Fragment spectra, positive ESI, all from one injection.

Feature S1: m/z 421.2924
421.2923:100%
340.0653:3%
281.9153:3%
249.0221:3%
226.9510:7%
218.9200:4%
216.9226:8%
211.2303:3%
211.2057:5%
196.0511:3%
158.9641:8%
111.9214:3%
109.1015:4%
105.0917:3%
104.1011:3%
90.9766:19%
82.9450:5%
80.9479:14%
No confident match or formula. Eluted at 5.4 min.

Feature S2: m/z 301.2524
301.2521:54% precursor
164.9299:21%
149.0963:16% C10H13O+ (loss of C11H20)
145.1014:20% C11H13+ (loss of C10H20O)
135.1169:24% C10H15+ (loss of C11H18O)
123.1169:30% C9H15+ (loss of C12H18O)
121.1013:35% C9H13+ (loss of C12H20O)
109.1014:43% C8H13+ (loss of C13H20O)
107.0857:18% C8H11+ (loss of C13H22O)
95.0856:100% C7H11+
93.0699:24% C7H9+
91.8886:24%
90.9767:29%
83.0855:21% C6H11+
81.0700:80% C6H9+
81.0336:45% C5H5O+
69.0701:25% C5H9+
67.0545:68% C5H7+
Ion formula C21H33O+; adduct and structure open. Eluted at 5.5 min.

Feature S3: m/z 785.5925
358.2821:26%
357.2787:100% C24H37O2+
339.2682:13% C24H35O+
321.2576:5% C24H33+
247.1690:5% C16H23O2+
243.2106:5% C18H27+
221.1534:7% C14H21O2+
215.1795:10% C16H23+
195.1385:6% C12H19O2+
189.1641:5% C14H21+
175.1483:7% C13H19+
149.1326:7% C11H17+
147.1170:5% C11H15+
135.1170:7% C10H15+
121.1014:6% C9H13+
107.0856:5% C8H11+
95.0855:5% C7H11+
81.0700:6% C6H9+
Ion formula C48H81O8+; adduct and structure open. Eluted at 5.0 min.
Chance of each structure for C24H40O4 [2M+H]+: Deoxycholic acid, CC(CCC(=O)O)C1CCC2C3CCC4CC(O)CCC4(C)C3CC(O)C12C 30%; ChenoDeoxyCholic acid, CC(CCC(=O)O)C1CCC2C3C(O)CC4CC(O)CCC4(C)C3CCC12C 13%; Hyodeoxycholic acid, CC(CCC(=O)O)C1CCC2C3CC(O)C4CC(O)CCC4(C)C3CCC12C 5%; CC(CCC(=O)O)C1CCC2C3CCC4CC(O)CCC4(C)C3C(O)CC12C 4%; 1beta,3alpha-Dihydroxy-5beta-cholan-24-oic Acid, CC(CCC(=O)O)C1CCC2C3CCC4CC(O)CC(O)C4(C)C3CCC12C 3%; not listed 45%

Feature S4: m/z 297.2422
279.2317:57% C18H31O2+ (loss of H2O)
261.2211:31% C18H29O+ (loss of 2 H2O)
233.2263:70% C17H29+ (loss of CH2O2 + H2O)
183.1382:100% C11H19O2+ (loss of C7H14O)
153.1274:50% C10H17O+ (loss of C8H16O2)
149.1326:27% C11H17+ (loss of C7H16O3)
135.1170:73% C10H15+ (loss of C8H18O3)
123.1169:26% C9H15+ (loss of C9H18O3)
121.1013:79% C9H13+ (loss of C9H20O3)
109.1013:53% C8H13+ (loss of C10H20O3)
107.0855:52% C8H11+ (loss of C10H22O3)
97.1012:25% C7H13+
95.0855:83% C7H11+
93.0699:51% C7H9+
83.0856:60% C6H11+
81.0700:73% C6H9+
69.0702:72% C5H9+
67.0546:49% C5H7+
Ion formula C18H33O3+; adduct and structure open. Eluted at 5.9 min.

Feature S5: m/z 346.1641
163.0751:14% C10H11O2+ (loss of C9H13NO3)
150.0632:8%
149.0599:100% C9H9O2+ (loss of C10H15NO3)
123.1172:5% C9H15+
123.0807:6% C8H11O+
121.1016:4% C9H13+
111.0808:6% C7H11O+
109.1015:5% C8H13+
105.0338:10% C7H5O+
97.0649:4% C6H9O+
95.0857:5% C7H11+
93.0699:5% C7H9+
90.9768:13%
81.0701:4% C6H9+
80.9480:17%
64.9778:4%
C19H24NO5+; most likely C19H20O5 as [M+NH4]+. No structure assigned. Eluted at 5.1 min.
Chance of each structure for C19H20O5 [M+NH4]+: 3-(2-benzoyloxyethoxy)propyl benzoate, O=C(OCCCOCCOC(=O)c1ccccc1)c1ccccc1 16%; 2-(2-benzoyloxypropoxy)ethyl benzoate, CC(COCCOC(=O)c1ccccc1)OC(=O)c1ccccc1 8%; not listed 76%

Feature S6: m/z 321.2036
321.2036:100% precursor
259.1693:15%
199.1696:42% C12H23O2+ (loss of C5H7NaO2)
135.1170:8% C10H15+ (loss of C7H15NaO4)
133.1014:9% C10H13+ (loss of C7H17NaO4)
121.1015:10% C9H13+
119.0858:9% C9H11+
115.0755:7% C6H11O2+
113.0597:7% C6H9O2+
111.0807:7% C7H11O+
109.1013:8% C8H13+
97.0650:7% C6H9O+
95.0855:30% C7H11+
93.0698:8% C7H9+
91.0544:7% C7H7+
81.0700:17% C6H9+
67.0546:12% C5H7+
57.0339:7% C3H5O+
Ion formula C17H30NaO4+; adduct and structure open. This ion alone may not settle the call. Eluted at 4.9 min.

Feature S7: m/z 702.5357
177.1123:12% C8H17O4+
133.0861:56% C6H13O3+
117.0911:7% C6H13O2+
90.0631:4%
89.0597:100% C4H9O2+
87.0441:10% C4H7O2+
85.1012:24% C6H13+
73.0650:8% C4H9O+
71.0858:37% C5H11+
69.0702:4% C5H9+
57.0703:40% C4H9+
C35H76NO12+; most likely C35H72O12 as [M+NH4]+. No structure assigned. Eluted at 6.0 min.
Chance of each structure for C35H72O12 [M+NH4]+: CCCCCCCCCCCCCOCCOCCOCCOCCOCCOCCOCCOCCOCCOCCOCCO 30%; CC(C)CCCCCCCCCCOCCOCCOCCOCCOCCOCCOCCOCCOCCOCCOCCO 8%; not listed 62%

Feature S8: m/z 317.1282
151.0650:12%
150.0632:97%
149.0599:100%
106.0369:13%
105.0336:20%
Unassigned. Eluted at 5.0 min.

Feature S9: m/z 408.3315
391.3046:16% C21H43O6+ (loss of NH3)
209.1021:65% C8H17O6+ (loss of C13H29N)
191.0915:35% C8H15O5+
163.0964:98% C7H15O4+
147.1016:24% C7H15O3+
111.1169:9% C8H15+
107.0704:10% C4H11O3+
103.0754:35% C5H11O2+
103.0390:100% C4H7O3+
91.8890:12%
89.0597:34%
87.0441:74% C4H7O2+
85.1012:59% C6H13+
77.0599:26% C3H9O2+
71.0858:84% C5H11+
69.0701:11% C5H9+
59.0496:50% C3H7O+
57.0703:93% C4H9+
C21H46NO6+; most likely C21H42O6 as [M+NH4]+. No structure assigned. Eluted at 6.1 min.
Chance of each structure for C21H42O6 [M+NH4]+: 2-[2-[2-(2-tridecoxyethoxy)ethoxy]ethoxy]acetic acid, CCCCCCCCCCCCCOCCOCCOCCOCC(=O)O 30%; not listed 70%

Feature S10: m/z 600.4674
177.1123:14% C8H17O4+
133.0861:58% C6H13O3+
117.0911:6% C6H13O2+
97.1012:5% C7H13+
89.0597:100% C4H9O2+
87.0441:9% C4H7O2+
85.1012:32% C6H13+
83.0857:5% C6H11+
73.0650:7% C4H9O+
71.0858:38% C5H11+
69.0702:5% C5H9+
57.0703:47% C4H9+
C30H62O10, seen as [M+NH4]+. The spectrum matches Polidocanol, CCCCCCCCCCCCOCCOCCOCCOCCOCCOCCOCCOCCOCCO (MSI level 2). The spectrum does not place double bonds or branches. Eluted at 5.6 min.

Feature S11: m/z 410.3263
358.2821:29%
357.2787:100% C24H37O2+ (loss of 2 H2O + NH3)
339.2680:14% C24H35O+ (loss of H9NO3)
321.2578:5% C24H33+ (loss of H11NO4)
247.1690:6%
243.2105:7%
221.1536:7% C14H21O2+ (loss of C10H23NO2)
215.1794:9% C16H23+ (loss of C8H21NO4)
195.1384:7% C12H19O2+
175.1483:6% C13H19+
161.1324:7% C12H17+
149.1326:6% C11H17+
147.1171:6% C11H15+
135.1170:11% C10H15+
121.1013:6% C9H13+
107.0855:6% C8H11+
95.0855:7% C7H11+
81.0700:8% C6H9+
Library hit: Deoxycholic acid; C24H40O4; [M+NH4]+; CC(CCC(=O)O)C1CCC2C3CCC4CC(O)CCC4(C)C3CC(O)C12C. Alternative with the same formula: ChenoDeoxyCholic acid (CC(CCC(=O)O)C1CCC2C3C(O)CC4CC(O)CCC4(C)C3CCC12C). Eluted at 4.9 min.

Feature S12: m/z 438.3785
422.3555:4%
421.3521:16% C23H49O6+ (loss of NH3)
239.1487:26% C10H23O6+ (loss of C13H29N)
177.1122:9%
133.0861:54%
90.0630:4%
89.0597:100%
85.1012:39% C6H13+
71.0858:55% C5H11+
69.0701:5% C5H9+
57.0703:55% C4H9+
C23H52NO6+; most likely C23H48O6 as [M+NH4]+. No structure assigned. Likely class: Organooxygen compounds. Eluted at 6.0 min.
Chance of each structure for C23H48O6 [M+NH4]+: 2-[2-[2-[2-(2-tridecoxyethoxy)ethoxy]ethoxy]ethoxy]ethanol, CCCCCCCCCCCCCOCCOCCOCCOCCOCCO 30%; not listed 70%

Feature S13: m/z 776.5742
177.1123:14% C8H17O4+
133.0861:48% C6H13O3+
131.0705:6% C6H11O3+
117.0910:7% C6H13O2+
99.1169:5% C7H15+
97.1012:8% C7H13+
90.0631:4%
89.0597:100% C4H9O2+
87.0441:14% C4H7O2+
85.1012:28% C6H13+
73.0649:9% C4H9O+
71.0857:42% C5H11+
69.0701:6% C5H9+
57.0703:41% C4H9+
C38H82NO14+; most likely C38H78O14 as [M+NH4]+. No structure assigned. Eluted at 5.6 min.
Chance of each structure for C38H78O14 [M+NH4]+: CCCCCCCCCCCCOCCOCCOCCOCCOCCOCCOCCOCCOCCOCCOCCOCCOCCO 47%; not listed 53%

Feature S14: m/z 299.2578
299.2578:30% precursor
263.2367:24% C18H31O+ (loss of 2 H2O)
245.2261:32% C18H29+ (loss of 3 H2O)
141.1275:88% C9H17O+ (loss of C9H18O2)
133.1013:27% C10H13+ (loss of C8H22O3)
123.1169:53% C9H15+ (loss of C9H20O3)
111.1169:37% C8H15+ (loss of C10H20O3)
109.1012:46% C8H13+ (loss of C10H22O3)
107.0855:35% C8H11+ (loss of C10H24O3)
97.1011:76% C7H13+
95.0854:60% C7H11+
83.0856:71% C6H11+
81.0699:100% C6H9+
71.0857:100% C5H11+
69.0701:61% C5H9+
67.0545:43% C5H7+
57.0703:91% C4H9+
55.0547:21% C4H7+
Ion formula C18H35O3+; adduct and structure open. Eluted at 6.1 min.

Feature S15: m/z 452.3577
345.2378:9%
253.1281:20% C10H21O7+ (loss of C13H29N)
235.1173:7% C10H19O6+
207.1228:17% C9H19O5+
147.0652:7% C6H11O4+
133.0861:25% C6H13O3+
131.0705:14% C6H11O3+
121.0860:16% C5H13O3+
111.1169:7% C8H15+
103.0754:45% C5H11O2+
103.0390:100% C4H7O3+
89.0597:31% C4H9O2+
87.0441:15% C4H7O2+
85.1012:27% C6H13+
71.0858:44% C5H11+
69.0701:5% C5H9+
59.0496:15% C3H7O+
57.0703:45% C4H9+
C23H50NO7+; most likely C23H46O7 as [M+NH4]+. No structure assigned. Likely class: Carboxylic acids and derivatives. Eluted at 6.0 min.
Chance of each structure for C23H46O7 [M+NH4]+: CCCCCCCCCCCCCOCCOCCOCCOCCOCC(=O)O 30%; CCCCCCCCCCCCCOC(=O)COCCOCCOCCOCCO 18%; not listed 52%

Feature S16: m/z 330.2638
295.2266:7% C18H31O3+ (loss of H2O + NH3)
277.2159:11% C18H29O2+ (loss of 2 H2O + NH3)
149.0598:100% C9H9O2+ (loss of C9H27NO2)
127.1119:8% C8H15O+
125.0962:8% C8H13O+
121.1013:8% C9H13+
109.1013:7% C8H13+
107.0855:6% C8H11+
105.0336:7% C7H5O+
97.1012:9% C7H13+
95.0854:7% C7H11+
93.0700:6% C7H9+
90.9767:5%
81.0700:6% C6H9+
76.0396:6% C2H6NO2+
69.0702:6% C5H9+
67.0546:8% C5H7+
57.0703:13% C4H9+
Ion formula C18H36NO4+; adduct and structure open. Eluted at 5.6 min.

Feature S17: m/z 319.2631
319.2632:23% precursor
301.2522:26% C21H33O+ (loss of H2O)
245.2263:22% C18H29+ (loss of C3H6O2)
135.1171:27% C10H15+ (loss of C11H20O2)
133.1013:28% C10H13+ (loss of C11H22O2)
123.1170:27% C9H15+ (loss of C12H20O2)
121.1014:41% C9H13+ (loss of C12H22O2)
119.0857:30% C9H11+
113.0598:59% C6H9O2+
109.1013:39% C8H13+
107.0856:30% C8H11+
105.0700:22% C8H9+
95.0855:88% C7H11+
93.0699:42% C7H9+
81.0700:100% C6H9+
81.0336:23% C5H5O+
79.0544:26% C6H7+
67.0545:75% C5H7+
Ion formula C21H35O2+; adduct and structure open. Eluted at 5.0 min.

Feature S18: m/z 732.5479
177.1124:12% C8H17O4+
133.0861:53% C6H13O3+
117.0911:10% C6H13O2+
97.1012:5% C7H13+
89.0597:100% C4H9O2+
87.0440:11% C4H7O2+
85.1013:26% C6H13+
73.0650:7% C4H9O+
71.0858:34% C5H11+
57.0703:35% C4H9+
C36H78NO13+; most likely C36H74O13 as [M+NH4]+. No structure assigned. Eluted at 5.6 min.
Chance of each structure for C36H74O13 [M+NH4]+: CCCCCCCCCCCCOCCOCCOCCOCCOCCOCCOCCOCCOCCOCCOCCOCCO 46%; not listed 54%

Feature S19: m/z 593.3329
302.1580:19%
301.1545:100% C17H21N2O3+
181.1054:7%
180.1020:60% C10H14NO2+
Ion formula C33H45N4O6+; adduct and structure open. Likely class: Tetrapyrroles and derivatives. Eluted at 5.6 min.

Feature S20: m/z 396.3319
380.3101:8%
379.3058:21% C20H43O6+ (loss of NH3)
239.1487:20% C10H23O6+ (loss of C10H23N)
177.1128:11% C8H17O4+
176.9307:6%
167.0856:17%
151.0966:7% C6H15O4+
133.0861:57% C6H13O3+
117.9341:6%
109.1015:7% C8H13+
95.0856:8% C7H11+
91.8880:10%
90.9765:6%
89.0597:100% C4H9O2+
85.1013:23% C6H13+
81.0700:6% C6H9+
71.0857:28% C5H11+
57.0703:26% C4H9+
C20H46NO6+; most likely C20H42O6 as [M+NH4]+. No structure assigned. Eluted at 5.4 min.
Chance of each structure for C20H42O6 [M+NH4]+: 2-[2-[2-[2-(2-decoxyethoxy)ethoxy]ethoxy]ethoxy]ethanol, CCCCCCCCCCOCCOCCOCCOCCOCCO 52%; CCCCC(C)CCCCOCCOCCOCCOCCOCCO 6%; CCCCCCC(C)CCOCCOCCOCCOCCOCCO 5%; CC(C)CCCCCCCOCCOCCOCCOCCOCCO 4%; CCCCCC(C)CCCOCCOCCOCCOCCOCCO 4%; not listed 29%

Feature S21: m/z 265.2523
265.2524:100% precursor
247.2418:47% C18H31+ (loss of H2O)
163.1479:17% C12H19+ (loss of C6H14O)
149.1324:26% C11H17+ (loss of C7H16O)
135.1170:44% C10H15+ (loss of C8H18O)
121.1012:34% C9H13+ (loss of C9H20O)
111.1169:18% C8H15+ (loss of C10H18O)
109.1012:43% C8H13+ (loss of C10H20O)
107.0855:22% C8H11+ (loss of C10H22O)
97.1011:49% C7H13+ (loss of C11H20O)
95.0855:64% C7H11+ (loss of C11H22O)
93.0699:16% C7H9+ (loss of C11H24O)
83.0856:56% C6H11+ (loss of C12H22O)
81.0700:47% C6H9+ (loss of C12H24O)
69.0702:58% C5H9+ (loss of C13H24O)
67.0546:23% C5H7+ (loss of C13H26O)
57.0703:26% C4H9+
55.0547:21% C4H7+
Ion formula C18H33O+; adduct and structure open. Eluted at 6.0 min.

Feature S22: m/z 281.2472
245.2262:27% C18H29+ (loss of 2 H2O)
240.2687:26%
147.1169:32% C11H15+ (loss of C7H18O2)
133.1014:37% C10H13+ (loss of C8H20O2)
123.1168:28% C9H15+ (loss of C9H18O2)
111.1170:40% C8H15+ (loss of C10H18O2)
109.1013:57% C8H13+ (loss of C10H20O2)
97.1012:74% C7H13+ (loss of C11H20O2)
95.0856:87% C7H11+ (loss of C11H22O2)
83.0856:100% C6H11+ (loss of C12H22O2)
82.9450:29%
81.0700:64% C6H9+
71.0858:44% C5H11+
69.0702:95% C5H9+
67.0546:32% C5H7+
60.0448:37%
57.0703:67% C4H9+
55.0547:35% C4H7+
Ion formula C18H33O2+; adduct and structure open. Eluted at 5.1 min.

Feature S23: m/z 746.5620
177.1122:9% C8H17O4+
133.0861:47% C6H13O3+
117.0911:9% C6H13O2+
89.0597:100% C4H9O2+
87.0441:12% C4H7O2+
85.1012:23% C6H13+
73.0650:7% C4H9O+
71.0858:35% C5H11+
69.0702:5% C5H9+
57.0703:34% C4H9+
C37H80NO13+; most likely C37H76O13 as [M+NH4]+. No structure assigned. Eluted at 6.0 min.
Chance of each structure for C37H76O13 [M+NH4]+: CCCCCCCCCCCCCOCCOCCOCCOCCOCCOCCOCCOCCOCCOCCOCCOCCO 30%; CC(C)CCCCCCCCCCOCCOCCOCCOCCOCCOCCOCCOCCOCCOCCOCCOCCO 6%; not listed 64%

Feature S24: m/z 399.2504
399.2502:5% precursor
299.1617:39% C12H28O6P+ (piece *OP(=O)(OCCOCCCC)OCCOCCCC)
200.0768:7%
199.0734:100% C6H16O5P+
143.0106:18% C2H8O5P+
125.0001:7% C2H6O4P+
101.0962:38% C6H13O+ (piece *CCOCCCC)
98.9842:14% H4O4P+
83.0856:32% C6H11+
59.0608:5%
59.0496:5% C3H7O+
58.0737:6%
57.0704:73% C4H9+ (piece *CCCC)
55.0547:33% C4H7+
[M+H]+ of C18H39O7P: Tri(butoxyethyl)phosphate, CCCCOCCOP(=O)(OCCOCCCC)OCCOCCCC. Likely class: Organic phosphoric acids and derivatives. Eluted at 5.6 min.
Chance of each structure for C18H39O7P [M+H]+: Tri(butoxyethyl)phosphate, CCCCOCCOP(=O)(OCCOCCCC)OCCOCCCC 96%; not listed 4%

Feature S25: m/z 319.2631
165.0910:12% C10H13O2+ (loss of C11H22)
135.1171:12% C10H15+ (loss of C11H20O2)
121.1013:17% C9H13+ (loss of C12H22O2)
113.0597:100% C6H9O2+
109.1013:10% C8H13+
107.0855:12% C8H11+
105.0699:9% C8H9+
95.0855:20% C7H11+
95.0491:19% C6H7O+
93.0699:15% C7H9+
89.0597:10%
87.0441:28% C4H7O2+
83.0856:8% C6H11+
81.0700:21% C6H9+
71.0858:11% C5H11+
69.0702:10% C5H9+
67.0545:19% C5H7+
57.0703:11% C4H9+
Ion formula C21H35O2+; adduct and structure open. Eluted at 6.0 min.

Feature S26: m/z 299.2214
282.2146:27%
281.2110:100% C17H29O3+ (loss of H2O)
263.2004:55% C17H27O2+ (loss of 2 H2O)
151.1117:27% C10H15O+ (loss of C7H16O3)
135.1170:24% C10H15+ (loss of C7H16O4)
123.1170:32% C9H15+ (loss of C8H16O4)
123.0805:19% C8H11O+ (loss of C9H20O3)
121.1013:23% C9H13+ (loss of C8H18O4)
119.0858:19% C9H11+ (loss of C8H20O4)
109.1013:45% C8H13+ (loss of C9H18O4)
95.0855:88% C7H11+
93.0699:29% C7H9+
89.0598:28%
81.0700:70% C6H9+
81.0336:25% C5H5O+
71.0858:23% C5H11+
69.0702:20% C5H9+
67.0546:58% C5H7+
Ion formula C17H31O4+; adduct and structure open. Eluted at 4.9 min.

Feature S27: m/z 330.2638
295.2268:31% C18H31O3+ (loss of H2O + NH3)
277.2161:90% C18H29O2+ (loss of 2 H2O + NH3)
173.1175:50% C9H17O3+ (loss of C9H19NO)
155.1068:33% C9H15O2+ (loss of C9H21NO2)
139.1120:35% C9H15O+ (loss of C9H21NO3)
135.1171:38% C10H15+ (loss of C8H21NO4)
125.0963:31% C8H13O+
121.1013:39% C9H13+
109.1013:71% C8H13+
107.0856:45% C8H11+
97.1012:31% C7H13+
95.0855:69% C7H11+
93.0700:62% C7H9+
83.0857:34% C6H11+
81.0700:100% C6H9+
71.0858:33% C5H11+
69.0702:44% C5H9+
67.0545:79% C5H7+
C18H36NO4+; most likely C18H32O4 as [M+NH4]+. No structure assigned. Eluted at 4.9 min.

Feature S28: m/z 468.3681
416.3239:11%
415.3206:37% C27H43O3+ (loss of 2 H2O + NH3)
398.3133:30%
397.3099:100% C27H41O2+ (loss of H9NO3)
379.2993:5% C27H39O+ (loss of H11NO4)
241.1949:6% C18H25+
227.1792:7% C17H23+
213.1642:7% C16H21+
173.1327:6% C13H17+
159.1168:11% C12H15+
147.1170:7% C11H15+
145.1014:12% C11H13+
119.0856:5% C9H11+
107.0856:5% C8H11+
97.1012:5% C7H13+
95.0855:7% C7H11+
89.0597:5%
81.0700:6% C6H9+
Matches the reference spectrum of trihydroxycholestanoic acid. Formula C27H46O5, ion [M+NH4]+, structure CC(CCCC(C)C1CCC2C3C(O)CC4CC(O)CCC4(C)C3CC(O)C12C)C(=O)O. Eluted at 5.0 min.

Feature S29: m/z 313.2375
296.2303:25%
295.2268:100% C18H31O3+ (loss of H2O)
279.2325:26%
277.2162:59% C18H29O2+ (loss of 2 H2O)
179.1432:22% C12H19O+ (loss of C6H14O3)
135.1170:17% C10H15+ (loss of C8H18O4)
125.0960:20% C8H13O+ (loss of C10H20O3)
123.1170:17% C9H15+ (loss of C9H18O4)
121.1011:21% C9H13+ (loss of C9H20O4)
119.0857:16% C9H11+ (loss of C9H22O4)
109.1015:26% C8H13+
107.0856:17% C8H11+
97.1012:16% C7H13+
95.0854:27% C7H11+
83.0856:21% C6H11+
81.0701:31% C6H9+
67.0546:21% C5H7+
57.0704:33% C4H9+
Ion formula C18H33O4+; adduct and structure open. Eluted at 4.9 min.
Chance of each structure for C18H32O4 [M+H]+: CCCCCC(=O)CCCC(=O)CCCCCCCC(=O)O (in silico) 8%; not listed 92%
